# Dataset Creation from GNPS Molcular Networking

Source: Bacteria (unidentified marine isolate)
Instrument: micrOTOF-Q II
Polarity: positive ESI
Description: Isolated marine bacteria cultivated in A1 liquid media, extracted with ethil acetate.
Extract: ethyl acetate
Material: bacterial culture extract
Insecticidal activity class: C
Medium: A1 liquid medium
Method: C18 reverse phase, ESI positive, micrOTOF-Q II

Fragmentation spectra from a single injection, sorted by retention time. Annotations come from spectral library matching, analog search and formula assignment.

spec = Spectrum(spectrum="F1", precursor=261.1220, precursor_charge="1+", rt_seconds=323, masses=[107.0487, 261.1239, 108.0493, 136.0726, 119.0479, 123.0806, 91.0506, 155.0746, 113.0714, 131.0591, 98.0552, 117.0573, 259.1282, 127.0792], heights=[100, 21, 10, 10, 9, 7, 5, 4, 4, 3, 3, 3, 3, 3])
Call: [M+H]+ of C14H16N2O3. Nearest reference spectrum cyclo(tyrosyl-prolyl), c1(O)ccc(CC2N=C(O)C3CCCN3C2=O)cc1; the fit is partial, so an isomer is as likely.

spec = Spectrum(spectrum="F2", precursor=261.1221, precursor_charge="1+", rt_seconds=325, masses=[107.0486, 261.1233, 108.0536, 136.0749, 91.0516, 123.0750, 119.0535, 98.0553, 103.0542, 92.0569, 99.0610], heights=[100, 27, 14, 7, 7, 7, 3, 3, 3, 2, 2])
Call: Fragment formulas: 136.0749 C8H10NO+, 107.0486 C7H7O+, 91.0516 C2H7N2O2+. Tentative: cyclo(tyrosyl-prolyl) (C14H16N2O3, [M+H]+), O=C1C(Cc2ccc(O)cc2)N=C(O)C2CCCN12, or a close isomer.

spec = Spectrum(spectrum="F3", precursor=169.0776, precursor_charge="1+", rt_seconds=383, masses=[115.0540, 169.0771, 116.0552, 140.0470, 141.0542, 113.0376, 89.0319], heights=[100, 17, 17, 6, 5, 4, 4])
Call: Fragment formulas: 140.0470 C10H6N+, 115.0540 C9H7+. C11H9N2+; most likely C11H8N2 as [M+H]+. No structure assigned. Estimated probability 0.90.
Possible structures for C11H8N2 [M+H]+ (probability): Norharman, c1ccc2c(c1)[nH]c1cnccc12 (6%); Carboline, c1ccc2c(c1)[nH]c1ncccc12 (5%); something else (89%)

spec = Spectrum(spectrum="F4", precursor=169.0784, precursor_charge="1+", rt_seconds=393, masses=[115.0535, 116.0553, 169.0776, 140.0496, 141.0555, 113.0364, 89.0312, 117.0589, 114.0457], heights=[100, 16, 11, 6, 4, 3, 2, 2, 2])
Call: Peaks explained: 140.0496 C10H6N+, 115.0535 C9H7+. C11H9N2+; most likely C11H8N2 as [M+H]+. No structure assigned. Estimated probability 0.90.
Possible structures for C11H8N2 [M+H]+ (probability): Norharman, c1ccc2c(c1)[nH]c1cnccc12 (6%); Carboline, c1ccc2c(c1)[nH]c1ncccc12 (5%); something else (89%)

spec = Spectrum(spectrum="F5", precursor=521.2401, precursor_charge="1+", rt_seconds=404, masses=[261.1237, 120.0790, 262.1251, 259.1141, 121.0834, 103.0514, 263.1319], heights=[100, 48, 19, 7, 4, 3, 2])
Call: Fragments: 259.1141 C12H19O6+, 120.0790 C8H10N+. Ion formula C28H33N4O6+; adduct and structure open. Estimated probability 0.98.

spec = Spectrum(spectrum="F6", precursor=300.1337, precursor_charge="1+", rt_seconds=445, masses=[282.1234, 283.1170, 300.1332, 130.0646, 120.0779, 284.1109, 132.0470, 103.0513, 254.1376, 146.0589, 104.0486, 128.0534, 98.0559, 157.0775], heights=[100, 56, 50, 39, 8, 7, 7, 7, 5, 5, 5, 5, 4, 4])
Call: C16H18N3O3+; most likely C16H17N3O3 as [M+H]+. No structure assigned. Estimated probability 0.96.
Possible structures for C16H17N3O3 [M+H]+ (probability): O=C1C2CC3(O)c4ccccc4NC3N2C(=O)C2CCCN12 (48%); something else (52%)

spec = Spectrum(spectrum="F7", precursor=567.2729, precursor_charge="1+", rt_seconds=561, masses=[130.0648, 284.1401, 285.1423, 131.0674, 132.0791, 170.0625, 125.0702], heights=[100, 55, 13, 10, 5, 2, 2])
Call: Ion formula C32H35N6O4+; adduct and structure open. Estimated probability 1.00.

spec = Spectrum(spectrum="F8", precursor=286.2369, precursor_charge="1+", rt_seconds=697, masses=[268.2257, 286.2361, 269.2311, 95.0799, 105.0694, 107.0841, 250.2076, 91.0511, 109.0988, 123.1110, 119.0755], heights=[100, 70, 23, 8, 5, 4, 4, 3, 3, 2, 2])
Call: Main product ions: 268.2257 C16H30NO2+, 105.0694 C8H9+. C16H32NO3+; most likely C16H31NO3 as [M+H]+. No structure assigned. Estimated probability 0.91.
Possible structures for C16H31NO3 [M+H]+ (probability): CC1NC(CCCCCCCCCC(=O)O)CCC1O (in silico) (14%); something else (86%)

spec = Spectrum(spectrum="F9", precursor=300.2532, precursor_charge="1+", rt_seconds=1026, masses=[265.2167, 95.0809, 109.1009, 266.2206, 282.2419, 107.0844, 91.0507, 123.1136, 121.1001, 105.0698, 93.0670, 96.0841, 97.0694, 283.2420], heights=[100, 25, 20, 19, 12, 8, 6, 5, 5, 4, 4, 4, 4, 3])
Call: Fragments: 265.2167 C17H29O2+, 109.1009 C8H13+. Ion formula C17H34NO3+; adduct and structure open. Estimated probability 0.98.

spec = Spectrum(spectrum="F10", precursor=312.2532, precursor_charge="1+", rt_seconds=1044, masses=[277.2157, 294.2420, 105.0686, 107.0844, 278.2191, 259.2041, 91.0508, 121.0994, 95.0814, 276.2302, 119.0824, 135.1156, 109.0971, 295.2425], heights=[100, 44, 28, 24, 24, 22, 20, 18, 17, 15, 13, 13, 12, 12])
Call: Ion formula C18H34NO3+; adduct and structure open. Estimated probability 0.99.

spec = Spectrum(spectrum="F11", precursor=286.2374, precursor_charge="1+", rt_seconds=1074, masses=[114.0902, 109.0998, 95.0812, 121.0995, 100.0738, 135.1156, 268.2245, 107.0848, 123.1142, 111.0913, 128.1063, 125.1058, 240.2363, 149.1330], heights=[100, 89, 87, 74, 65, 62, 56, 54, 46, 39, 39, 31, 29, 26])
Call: Ion formula C16H32NO3+; adduct and structure open. Estimated probability 0.94.

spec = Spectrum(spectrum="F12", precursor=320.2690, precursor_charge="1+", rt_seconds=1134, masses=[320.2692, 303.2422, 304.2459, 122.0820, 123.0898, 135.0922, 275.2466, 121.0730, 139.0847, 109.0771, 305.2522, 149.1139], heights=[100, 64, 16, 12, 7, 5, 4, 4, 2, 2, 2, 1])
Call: C19H34N3O+; most likely C19H33N3O as [M+H]+. No structure assigned. Estimated probability 0.84.

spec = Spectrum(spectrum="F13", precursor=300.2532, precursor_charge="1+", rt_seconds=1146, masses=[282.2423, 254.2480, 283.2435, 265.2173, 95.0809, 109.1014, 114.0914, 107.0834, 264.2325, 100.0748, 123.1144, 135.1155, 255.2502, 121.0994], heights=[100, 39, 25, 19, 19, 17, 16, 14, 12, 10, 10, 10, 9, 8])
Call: C17H34NO3+; most likely C17H33NO3 as [M+H]+. No structure assigned. Estimated probability 0.96.

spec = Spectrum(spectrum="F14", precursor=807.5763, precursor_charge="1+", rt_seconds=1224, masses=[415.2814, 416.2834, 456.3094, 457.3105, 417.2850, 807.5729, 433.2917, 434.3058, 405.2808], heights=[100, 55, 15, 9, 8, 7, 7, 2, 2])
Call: Ion formula C48H80NaO8+; adduct and structure open. Estimated probability 0.97.

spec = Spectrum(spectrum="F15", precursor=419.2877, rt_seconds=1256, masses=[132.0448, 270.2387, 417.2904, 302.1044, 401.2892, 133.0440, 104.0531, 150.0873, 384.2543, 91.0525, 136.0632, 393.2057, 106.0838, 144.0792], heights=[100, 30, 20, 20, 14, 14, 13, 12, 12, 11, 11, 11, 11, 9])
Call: No confident match or formula.

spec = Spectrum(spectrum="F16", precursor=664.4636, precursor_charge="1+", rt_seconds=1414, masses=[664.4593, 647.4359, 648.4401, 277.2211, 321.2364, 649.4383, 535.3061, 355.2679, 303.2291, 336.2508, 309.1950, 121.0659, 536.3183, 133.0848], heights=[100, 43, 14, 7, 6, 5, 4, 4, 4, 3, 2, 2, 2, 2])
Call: C34H66NO11+; most likely C34H62O11 as [M+NH4]+. No structure assigned. Estimated probability 0.93.
Possible structures for C34H62O11 [M+NH4]+ (probability): Oxtoxynol-10, CC(C)(C)CC(C)(C)c1ccc(OCCOCCOCCOCCOCCOCCOCCOCCOCCOCCO)cc1 (48%); CCCCCC(C)(C)c1ccc(OCCOCCOCCOCCOCCOCCOCCOCCOCCOCCO)cc1 (7%); CCCCCCCCc1ccc(OCCOCCOCCOCCOCCOCCOCCOCCOCCOCCO)cc1 (4%); CCCCCCCCc1ccccc1OCCOCCOCCOCCOCCOCCOCCOCCOCCOCCO (4%); something else (37%)

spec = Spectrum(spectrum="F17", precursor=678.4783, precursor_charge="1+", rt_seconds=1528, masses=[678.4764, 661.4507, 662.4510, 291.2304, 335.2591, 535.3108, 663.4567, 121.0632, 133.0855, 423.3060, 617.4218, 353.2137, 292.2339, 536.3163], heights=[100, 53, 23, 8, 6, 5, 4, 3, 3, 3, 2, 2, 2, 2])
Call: Ion formula C35H68NO11+; adduct and structure open. Estimated probability 0.96.

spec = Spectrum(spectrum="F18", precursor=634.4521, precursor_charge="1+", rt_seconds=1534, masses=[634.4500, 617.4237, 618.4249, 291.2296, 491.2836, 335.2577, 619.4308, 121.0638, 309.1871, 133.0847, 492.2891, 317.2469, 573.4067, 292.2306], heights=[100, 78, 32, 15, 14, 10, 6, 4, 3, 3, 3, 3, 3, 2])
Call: Ion formula C33H64NO10+; adduct and structure open. Estimated probability 0.91.

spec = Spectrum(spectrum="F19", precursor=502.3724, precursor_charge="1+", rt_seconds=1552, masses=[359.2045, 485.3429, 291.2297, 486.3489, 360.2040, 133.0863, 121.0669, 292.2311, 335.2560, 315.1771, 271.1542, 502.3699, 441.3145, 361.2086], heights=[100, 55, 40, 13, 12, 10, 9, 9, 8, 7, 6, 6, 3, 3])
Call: C27H52NO7+; most likely C27H48O7 as [M+NH4]+. No structure assigned. Estimated probability 0.95.
Possible structures for C27H48O7 [M+NH4]+ (probability): CCCCCCC(C)(C)c1ccc(OCCOCCOCCOCCOCCOCCO)cc1 (16%); CCCCCCCCCc1ccc(OCCOCCOCCOCCOCCOCCO)cc1 (4%); something else (80%)

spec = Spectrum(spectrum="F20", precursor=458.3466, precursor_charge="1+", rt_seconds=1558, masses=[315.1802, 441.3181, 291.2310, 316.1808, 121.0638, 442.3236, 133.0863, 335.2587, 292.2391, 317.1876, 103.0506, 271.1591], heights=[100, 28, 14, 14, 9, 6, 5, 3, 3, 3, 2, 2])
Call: C25H48NO6+; most likely C25H44O6 as [M+NH4]+. No structure assigned. Estimated probability 0.93.
Possible structures for C25H44O6 [M+NH4]+ (probability): CCCCCCC(C)(C)c1ccc(OCCOCCOCCOCCOCCO)cc1 (26%); CCCCCCCCCc1ccc(OCCOCCOCCOCCOCCO)cc1 (11%); CCCCCC(C)(CC)c1ccc(OCCOCCOCCOCCOCCO)cc1 (4%); something else (59%)

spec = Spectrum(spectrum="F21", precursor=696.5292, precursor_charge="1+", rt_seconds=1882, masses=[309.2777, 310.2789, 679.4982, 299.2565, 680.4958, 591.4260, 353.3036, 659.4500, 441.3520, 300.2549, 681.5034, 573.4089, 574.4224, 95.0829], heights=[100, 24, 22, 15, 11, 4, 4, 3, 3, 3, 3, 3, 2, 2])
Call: C36H74NO11+; most likely C36H70O11 as [M+NH4]+. No structure assigned. Estimated probability 0.91.
Possible structures for C36H70O11 [M+NH4]+ (probability): CCCCCCCCC=CCCCCCCCC(=O)OCCOCCOCCOCCOCCOCCOCCOCCOCCO (53%); something else (47%)

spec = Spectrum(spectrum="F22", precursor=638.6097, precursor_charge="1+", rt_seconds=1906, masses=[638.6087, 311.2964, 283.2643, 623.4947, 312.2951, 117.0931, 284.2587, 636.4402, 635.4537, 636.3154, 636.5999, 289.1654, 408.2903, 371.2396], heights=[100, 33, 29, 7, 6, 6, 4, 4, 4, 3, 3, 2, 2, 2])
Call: Assigned ions: 311.2964 C20H39O2+, 284.2587 C17H34NO2+, 283.2643 C18H35O2+. Ion formula C40H80NO4+; adduct and structure open. Estimated probability 0.93.
